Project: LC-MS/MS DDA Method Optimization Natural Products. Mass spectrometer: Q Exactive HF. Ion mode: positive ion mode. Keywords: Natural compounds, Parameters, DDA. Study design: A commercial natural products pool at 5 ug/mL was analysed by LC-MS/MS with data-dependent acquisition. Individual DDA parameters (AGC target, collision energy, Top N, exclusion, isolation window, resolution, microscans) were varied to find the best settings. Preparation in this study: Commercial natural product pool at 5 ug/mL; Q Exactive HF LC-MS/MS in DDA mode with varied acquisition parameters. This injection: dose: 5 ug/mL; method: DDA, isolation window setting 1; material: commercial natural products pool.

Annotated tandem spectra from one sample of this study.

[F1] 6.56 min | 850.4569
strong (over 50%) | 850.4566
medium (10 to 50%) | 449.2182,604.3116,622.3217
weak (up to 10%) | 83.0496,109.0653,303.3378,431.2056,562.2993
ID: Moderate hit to josamycin, COC1C(OC(C)=O)CC(=O)OC(C)CC=CC=CC(O)C(C)CC(CC=O)C1OC1OC(C)C(OC2CC(C)(O)C(OC(=O)CC(C)C)C(C)O2)C(N(C)C)C1O; C42H69NO15 as [M+Na]+. The formula is firmer than the structure.
Assigned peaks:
83.0496: C5H7O+
109.0653: C7H9O+
431.2056: C22H32NaO7+
449.2182: C24H33O8+
562.2993: C28H45NNaO9+
850.4566: C42H69NNaO15+ (precursor)

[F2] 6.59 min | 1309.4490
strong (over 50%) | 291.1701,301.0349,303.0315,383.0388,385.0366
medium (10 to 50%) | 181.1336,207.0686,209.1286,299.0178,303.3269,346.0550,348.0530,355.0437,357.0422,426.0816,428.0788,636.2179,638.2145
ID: Unassigned.

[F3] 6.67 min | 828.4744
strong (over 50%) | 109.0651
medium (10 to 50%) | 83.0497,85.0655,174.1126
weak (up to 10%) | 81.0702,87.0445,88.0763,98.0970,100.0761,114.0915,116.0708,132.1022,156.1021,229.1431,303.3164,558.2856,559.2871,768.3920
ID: [M+H]+, C42H69NO15, COC1C(OC(C)=O)CC(=O)OC(C)CC=CC=CC(O)C(C)CC(CC=O)C1OC1OC(C)C(OC2CC(C)(O)C(OC(=O)CC(C)C)C(C)O2)C(N(C)C)C1O, josamycin [level 2].
Assigned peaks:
81.0702: C6H9+
83.0497: C5H7O+
85.0655: C5H9O+
87.0445: C4H7O2+
88.0763: C4H10NO+
98.0970: C6H12N+
100.0761: C5H10NO+
109.0651: C7H9O+
114.0915: C6H12NO+
116.0708: C5H10NO2+
132.1022: C6H14NO2+
156.1021: C8H14NO2+
174.1126: C8H16NO3+
229.1431: C12H21O4+

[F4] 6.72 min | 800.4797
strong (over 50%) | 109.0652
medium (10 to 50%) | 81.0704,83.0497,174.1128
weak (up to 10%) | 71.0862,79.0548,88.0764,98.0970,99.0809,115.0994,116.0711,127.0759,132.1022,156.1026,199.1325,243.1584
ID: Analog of Turimycin H-5 (COC1C(O)CC(=O)OC(C)CC=CC=CC(O)C(C)CC(CC=O)C1OC1OC(C)C(OC2CC(C)(O)C(OC(=O)CC(C)C)C(C)O2)C(N(C)C)C1O); mass difference +14.0157, +CH2. Ion C41H70NO14+, neutral C41H69NO14. Reads as one more CH2 (methylated form or homolog).
Assigned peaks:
71.0862: C5H11+
79.0548: C6H7+
81.0704: C6H9+
83.0497: C5H7O+
88.0764: C4H10NO+
98.0970: C6H12N+
99.0809: C6H11O+
109.0652: C7H9O+
116.0711: C5H10NO2+
127.0759: C7H11O2+
132.1022: C6H14NO2+
156.1026: C8H14NO2+
174.1128: C8H16NO3+
199.1325: C11H19O3+
243.1584: C13H23O4+

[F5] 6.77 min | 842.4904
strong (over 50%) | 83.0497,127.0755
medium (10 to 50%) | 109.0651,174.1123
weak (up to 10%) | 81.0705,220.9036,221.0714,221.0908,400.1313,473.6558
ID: Likely formula C43H71NO15 ([M+H]+, ion C43H72NO15+). Confidence 0.97.
Chance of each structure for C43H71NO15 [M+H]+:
CCC(=O)OC1CC(=O)OC(C)CC=CC=CC(O)C(C)CC(CC=O)C(OC2OC(C)C(OC3CC(C)(O)C(OC(=O)CC(C)C)C(C)O3)C(N(C)C)C2O)C1OC 0.16
CCC(=O)OC1CC(=O)OC(C)CC(O)=CC=CCC(C)CC(CC=O)C(OC2OC(C)C(OC3CC(C)(O)C(OC(=O)CC(C)C)C(C)O3)C(N(C)C)C2O)C1OC 0.05
something else 0.79
Assigned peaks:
81.0705: C6H9+
83.0497: C5H7O+
109.0651: C7H9O+
127.0755: C7H11O2+
174.1123: C8H16NO3+
